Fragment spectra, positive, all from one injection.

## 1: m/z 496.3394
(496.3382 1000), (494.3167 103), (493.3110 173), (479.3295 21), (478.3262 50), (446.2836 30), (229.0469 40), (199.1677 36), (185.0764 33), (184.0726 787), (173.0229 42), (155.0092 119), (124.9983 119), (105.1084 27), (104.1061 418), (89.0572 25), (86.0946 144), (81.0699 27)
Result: Fragments are those of a lysophosphatidylcholine. Mass fits LPC 16:0, C24H50NO7P, as [M+H]+. RT 4.9 min.
Peaks:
104.1061 C5H14NO+
124.9983 C2H6O4P+
155.0092 C3H8O5P+
184.0726 C5H15NO4P+
199.1677 C12H23O2+
478.3262 C24H49NO6P+
496.3382 C24H51NO7P+ (precursor)

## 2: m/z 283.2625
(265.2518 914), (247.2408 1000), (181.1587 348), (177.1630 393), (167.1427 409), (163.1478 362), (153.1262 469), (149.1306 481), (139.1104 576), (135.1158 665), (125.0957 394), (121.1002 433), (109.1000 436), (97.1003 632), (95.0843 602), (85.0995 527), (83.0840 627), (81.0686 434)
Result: Composition C18H35O2+; not identified further. RT 5.3 min.
Peaks:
81.0686 C6H9+
83.0840 C6H11+
95.0843 C7H11+
97.1003 C7H13+
109.1000 C8H13+
121.1002 C9H13+
125.0957 C8H13O+
135.1158 C10H15+
139.1104 C9H15O+
149.1306 C11H17+
153.1262 C10H17O+
167.1427 C11H19O+
247.2408 C18H31+
265.2518 C18H33O+

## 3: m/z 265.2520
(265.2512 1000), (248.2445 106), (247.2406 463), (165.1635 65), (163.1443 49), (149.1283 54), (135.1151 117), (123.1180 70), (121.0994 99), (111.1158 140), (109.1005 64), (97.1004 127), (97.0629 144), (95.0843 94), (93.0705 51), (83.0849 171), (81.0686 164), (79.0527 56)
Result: Composition C18H33O+; not identified further. May be an in-source fragment of scan 2. RT 5.3 min.
Peaks:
81.0686 C6H9+
83.0849 C6H11+
95.0843 C7H11+
97.1004 C7H13+
109.1005 C8H13+
111.1158 C8H15+
135.1151 C10H15+
165.1635 C12H21+
247.2406 C18H31+
265.2512 C18H33O+ (precursor)

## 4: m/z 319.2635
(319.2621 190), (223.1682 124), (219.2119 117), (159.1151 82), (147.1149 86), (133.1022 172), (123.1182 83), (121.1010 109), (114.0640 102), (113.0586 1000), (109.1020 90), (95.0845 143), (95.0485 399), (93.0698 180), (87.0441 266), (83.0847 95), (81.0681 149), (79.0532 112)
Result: Composition C21H35O2+; not identified further. RT 5.4 min.
Peaks:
79.0532 C6H7+
83.0847 C6H11+
87.0441 C4H7O2+
93.0698 C7H9+
95.0485 C6H7O+
95.0845 C7H11+
113.0586 C6H9O2+
121.1010 C9H13+
147.1149 C11H15+
159.1151 C12H15+
223.1682 C14H23O2+
319.2621 C21H35O2+ (precursor)

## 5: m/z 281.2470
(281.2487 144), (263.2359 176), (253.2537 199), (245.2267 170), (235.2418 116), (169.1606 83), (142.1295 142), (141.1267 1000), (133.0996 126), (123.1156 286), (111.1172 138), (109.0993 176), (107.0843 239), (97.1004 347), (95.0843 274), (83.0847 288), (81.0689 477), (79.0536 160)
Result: Composition C18H33O2+; not identified further. RT 5.5 min.
Peaks:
79.0536 C6H7+
81.0689 C6H9+
83.0847 C6H11+
95.0843 C7H11+
97.1004 C7H13+
107.0843 C8H11+
123.1156 C9H15+
133.0996 C10H13+
141.1267 C9H17O+
235.2418 C17H31+
263.2359 C18H31O+
281.2487 C18H33O2+ (precursor)

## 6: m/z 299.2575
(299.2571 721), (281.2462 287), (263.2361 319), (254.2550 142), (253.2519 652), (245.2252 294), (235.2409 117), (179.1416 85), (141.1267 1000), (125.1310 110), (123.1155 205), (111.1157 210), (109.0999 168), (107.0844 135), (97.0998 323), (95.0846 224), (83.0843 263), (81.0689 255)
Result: Composition C18H35O3+; not identified further. Likely class: Fatty Acyls. RT 5.5 min.
Peaks:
81.0689 C6H9+
83.0843 C6H11+
95.0846 C7H11+
97.0998 C7H13+
107.0844 C8H11+
109.0999 C8H13+
111.1157 C8H15+
123.1155 C9H15+
125.1310 C9H17+
141.1267 C9H17O+
235.2409 C17H31+
245.2252 C18H29+
253.2519 C17H33O+
263.2361 C18H31O+
281.2462 C18H33O2+
299.2571 C18H35O3+ (precursor)

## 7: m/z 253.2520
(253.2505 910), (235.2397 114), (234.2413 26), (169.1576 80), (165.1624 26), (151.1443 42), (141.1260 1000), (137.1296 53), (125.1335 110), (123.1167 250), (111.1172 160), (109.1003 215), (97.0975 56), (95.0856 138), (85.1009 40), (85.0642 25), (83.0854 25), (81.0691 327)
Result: Composition C17H33O+; not identified further. May be an in-source fragment of scan 5. RT 5.5 min.
Peaks:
81.0691 C6H9+
95.0856 C7H11+
109.1003 C8H13+
123.1167 C9H15+
141.1260 C9H17O+
169.1576 C11H21O+
235.2397 C17H31+
253.2505 C17H33O+ (precursor)

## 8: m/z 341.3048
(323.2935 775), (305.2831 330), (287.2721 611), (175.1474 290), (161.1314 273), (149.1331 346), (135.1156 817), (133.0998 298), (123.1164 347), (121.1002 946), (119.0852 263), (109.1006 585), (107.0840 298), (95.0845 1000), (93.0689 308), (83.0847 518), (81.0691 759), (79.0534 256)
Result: C21H41O3+; most likely C21H40O3 as [M+H]+. No structure assigned. RT 5.6 min.
Structure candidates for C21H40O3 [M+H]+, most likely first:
henicosa-12,15-diene-1,2,4-triol, CCCCCC=CCC=CCCCCCCCC(O)CC(O)CO, p=0.27
henicosa-12,15-diene-1,2,3-triol, CCCCCC=CCC=CCCCCCCCCC(O)C(O)CO, p=0.05
not listed, p=0.68
Peaks:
79.0534 C6H7+
81.0691 C6H9+
83.0847 C6H11+
93.0689 C7H9+
95.0845 C7H11+
107.0840 C8H11+
109.1006 C8H13+
119.0852 C9H11+
121.1002 C9H13+
123.1164 C9H15+
133.0998 C10H13+
135.1156 C10H15+
161.1314 C12H17+
175.1474 C13H19+
287.2721 C21H35+
305.2831 C21H37O+
323.2935 C21H39O2+

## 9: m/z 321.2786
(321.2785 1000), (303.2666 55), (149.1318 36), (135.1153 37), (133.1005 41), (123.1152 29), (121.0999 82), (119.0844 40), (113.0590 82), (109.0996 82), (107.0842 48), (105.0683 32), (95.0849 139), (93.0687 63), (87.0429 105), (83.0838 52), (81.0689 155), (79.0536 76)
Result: Composition C21H37O2+; not identified further. RT 5.7 min.
Peaks:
79.0536 C6H7+
81.0689 C6H9+
87.0429 C4H7O2+
93.0687 C7H9+
95.0849 C7H11+
105.0683 C8H9+
107.0842 C8H11+
109.0996 C8H13+
113.0590 C6H9O2+
119.0844 C9H11+
121.0999 C9H13+
123.1152 C9H15+
133.1005 C10H13+
135.1153 C10H15+
149.1318 C11H17+
303.2666 C21H35O+
321.2785 C21H37O2+ (precursor)

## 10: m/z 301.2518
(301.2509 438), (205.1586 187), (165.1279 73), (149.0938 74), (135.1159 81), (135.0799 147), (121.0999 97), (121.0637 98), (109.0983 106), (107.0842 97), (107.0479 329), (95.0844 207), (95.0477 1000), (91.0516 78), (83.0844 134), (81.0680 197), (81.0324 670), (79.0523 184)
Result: Composition C21H33O+; not identified further. RT 6.0 min.
Structure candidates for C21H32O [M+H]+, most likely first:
2-[(1E,8Z,11Z)-heptadeca-1,8,11-trienyl]furan, CCCCCC=CCC=CCCCCCC=Cc1ccco1, p=0.19
not listed, p=0.81
Peaks:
81.0324 C5H5O+
83.0844 C6H11+
95.0477 C6H7O+
95.0844 C7H11+
107.0479 C7H7O+
107.0842 C8H11+
121.0637 C8H9O+
121.0999 C9H13+
135.0799 C9H11O+
135.1159 C10H15+
301.2509 C21H33O+ (precursor)

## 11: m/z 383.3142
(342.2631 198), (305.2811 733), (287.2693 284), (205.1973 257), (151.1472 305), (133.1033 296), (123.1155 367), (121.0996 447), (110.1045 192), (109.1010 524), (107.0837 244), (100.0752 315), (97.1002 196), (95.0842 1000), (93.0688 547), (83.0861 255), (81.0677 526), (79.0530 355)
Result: Composition C23H43O4+; not identified further. RT 6.0 min.
Peaks:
79.0530 C6H7+
93.0688 C7H9+
95.0842 C7H11+
97.1002 C7H13+
109.1010 C8H13+
121.0996 C9H13+
123.1155 C9H15+
151.1472 C11H19+
305.2811 C21H37O+

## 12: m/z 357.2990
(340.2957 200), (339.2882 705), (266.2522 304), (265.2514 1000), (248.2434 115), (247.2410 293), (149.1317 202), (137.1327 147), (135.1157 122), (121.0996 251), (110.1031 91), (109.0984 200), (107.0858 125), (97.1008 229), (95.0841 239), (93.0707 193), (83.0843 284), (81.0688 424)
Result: Level 3: C21H40O4 | [M+H]+ | MG 18:1 or isomer. The chain is known only by its carbons and double bonds. RT 6.2 min.
Peaks:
81.0688 C6H9+
83.0843 C6H11+
95.0841 C7H11+
97.1008 C7H13+
107.0858 C8H11+
121.0996 C9H13+
135.1157 C10H15+
149.1317 C11H17+
247.2410 C18H31+
265.2514 C18H33O+
339.2882 C21H39O3+

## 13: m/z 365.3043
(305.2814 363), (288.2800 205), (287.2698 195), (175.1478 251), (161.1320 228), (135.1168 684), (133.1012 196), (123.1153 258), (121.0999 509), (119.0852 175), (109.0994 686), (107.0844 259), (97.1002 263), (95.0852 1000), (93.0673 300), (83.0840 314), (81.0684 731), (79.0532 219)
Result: Composition C23H41O3+; not identified further. RT 6.2 min.
Peaks:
79.0532 C6H7+
95.0852 C7H11+
97.1002 C7H13+
107.0844 C8H11+
119.0852 C9H11+
121.0999 C9H13+
123.1153 C9H15+
133.1012 C10H13+
135.1168 C10H15+
161.1320 C12H17+
175.1478 C13H19+
288.2800 C21H36+•
305.2814 C21H37O+

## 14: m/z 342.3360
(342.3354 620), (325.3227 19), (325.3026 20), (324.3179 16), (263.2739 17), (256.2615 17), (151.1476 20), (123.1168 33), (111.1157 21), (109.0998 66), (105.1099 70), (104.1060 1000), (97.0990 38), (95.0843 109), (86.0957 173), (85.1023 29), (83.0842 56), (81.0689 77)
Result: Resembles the [M+H]+ spectrum of Leu-C16:0 (CCCCCCCCCCCCCCCC(=O)NC(CC(C)C)C(=O)O, m/z 370.3316); the precursor differs by -CO. Ion C21H44NO2+, neutral C21H43NO2. Treat the relationship as a lead only. RT 6.4 min.
Peaks:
81.0689 C6H9+
83.0842 C6H11+
86.0957 C5H12N+
95.0843 C7H11+
104.1060 C5H14NO+
109.0998 C8H13+
123.1168 C9H15+
342.3354 C21H44NO2+ (precursor)

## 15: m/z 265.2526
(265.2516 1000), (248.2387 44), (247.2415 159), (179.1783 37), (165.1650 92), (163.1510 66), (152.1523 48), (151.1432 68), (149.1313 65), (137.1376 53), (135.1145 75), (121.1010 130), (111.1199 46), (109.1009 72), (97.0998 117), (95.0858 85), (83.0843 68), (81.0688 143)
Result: Composition C18H33O+; not identified further. Likely class: Fatty Acyls. RT 6.9 min.
Peaks:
81.0688 C6H9+
83.0843 C6H11+
95.0858 C7H11+
97.0998 C7H13+
109.1009 C8H13+
121.1010 C9H13+
149.1313 C11H17+
179.1783 C13H23+
247.2415 C18H31+
265.2516 C18H33O+ (precursor)

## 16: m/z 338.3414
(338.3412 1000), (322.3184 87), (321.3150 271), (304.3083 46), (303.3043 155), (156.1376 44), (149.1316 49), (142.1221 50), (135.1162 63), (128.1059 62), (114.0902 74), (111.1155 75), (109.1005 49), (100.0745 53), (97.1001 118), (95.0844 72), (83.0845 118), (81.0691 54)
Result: [M+H]+ of FA 22:1 amide, C22H43NO; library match, given at the level the spectrum supports. Belongs to fatty acid amide. RT 7.7 min.
Peaks:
81.0691 C6H9+
83.0845 C6H11+
95.0844 C7H11+
97.1001 C7H13+
100.0745 C5H10NO+
109.1005 C8H13+
111.1155 C8H15+
114.0902 C6H12NO+
128.1059 C7H14NO+
135.1162 C10H15+
142.1221 C8H16NO+
149.1316 C11H17+
156.1376 C9H18NO+
303.3043 C22H39+
338.3412 C22H44NO+ (precursor)

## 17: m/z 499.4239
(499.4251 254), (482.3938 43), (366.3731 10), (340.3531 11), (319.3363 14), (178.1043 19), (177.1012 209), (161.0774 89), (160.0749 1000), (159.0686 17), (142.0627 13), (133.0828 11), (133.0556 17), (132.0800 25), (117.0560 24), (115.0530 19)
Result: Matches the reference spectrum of N-behenoyl-5-hydroxytryptamide. Formula C32H54N2O2, ion [M+H]+, structure CCCCCCCCCCCCCCCCCCCCCC(=O)NCCc1c[nH]c2ccc(O)cc12. Chain isomers are possible. RT 8.0 min.
Peaks:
115.0530 C9H7+
132.0800 C9H10N+
160.0749 C10H10NO+
177.1012 C10H13N2O+
482.3938 C32H52NO2+
499.4251 C32H55N2O2+ (precursor)

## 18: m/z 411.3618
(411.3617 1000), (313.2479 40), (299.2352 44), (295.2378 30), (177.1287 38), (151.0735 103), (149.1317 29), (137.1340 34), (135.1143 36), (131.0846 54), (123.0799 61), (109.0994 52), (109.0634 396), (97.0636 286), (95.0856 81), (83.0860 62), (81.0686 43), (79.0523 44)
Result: C29H47O+; most likely C29H46O as [M+H]+. No structure assigned. Likely class: Steroids and steroid derivatives. RT 8.9 min.
Structure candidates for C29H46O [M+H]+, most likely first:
Stigmasta-4,22-dien-3-one, CCC(C=CC(C)C1CCC2C3CCC4=CC(=O)CCC4(C)C3CCC12C)C(C)C, p=0.21
C=C(CCC(C)C1CCC2C3CCC4=CC(=O)CCC4(C)C3CCC12C)C(C)CC, p=0.03
not listed, p=0.76
Peaks:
81.0686 C6H9+
83.0860 C6H11+
95.0856 C7H11+
97.0636 C6H9O+
109.0634 C7H9O+
123.0799 C8H11O+
131.0846 C10H11+
149.1317 C11H17+
299.2352 C21H31O+
411.3617 C29H47O+ (precursor)

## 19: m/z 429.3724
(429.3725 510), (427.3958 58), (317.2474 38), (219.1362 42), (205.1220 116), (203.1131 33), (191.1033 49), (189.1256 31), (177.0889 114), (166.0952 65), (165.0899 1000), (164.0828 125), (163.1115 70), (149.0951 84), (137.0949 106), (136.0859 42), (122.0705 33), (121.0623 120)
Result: Composition C29H49O2+; not identified further. RT 9.2 min.
Peaks:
137.0949 C9H13O+
149.0951 C10H13O+
163.1115 C11H15O+
164.0828 C10H12O2+•
165.0899 C10H13O2+
205.1220 C13H17O2+
219.1362 C14H19O2+
429.3725 C29H49O2+ (precursor)

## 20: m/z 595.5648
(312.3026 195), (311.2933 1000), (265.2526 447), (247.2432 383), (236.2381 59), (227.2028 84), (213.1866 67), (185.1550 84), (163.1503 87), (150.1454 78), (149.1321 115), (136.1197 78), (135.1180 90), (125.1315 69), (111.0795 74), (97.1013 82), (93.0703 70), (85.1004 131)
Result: Composition C38H75O4+; not identified further. Likely class: Fatty Acyls. RT 9.4 min.
Peaks:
85.1004 C6H13+
97.1013 C7H13+
111.0795 C7H11O+
125.1315 C9H17+
149.1321 C11H17+
311.2933 C20H39O2+

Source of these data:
Sample origin: Homo sapiens
Mass spectrometer: maXis
Preparation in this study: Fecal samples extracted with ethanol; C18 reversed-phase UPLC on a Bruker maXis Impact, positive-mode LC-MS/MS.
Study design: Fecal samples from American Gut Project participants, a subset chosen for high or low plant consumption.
This injection: material: feces; extract: ethanol; method: C18 RP-UPLC, Bruker maXis Impact, positive mode
Project: AGP high/low plant consumption subset
Accession: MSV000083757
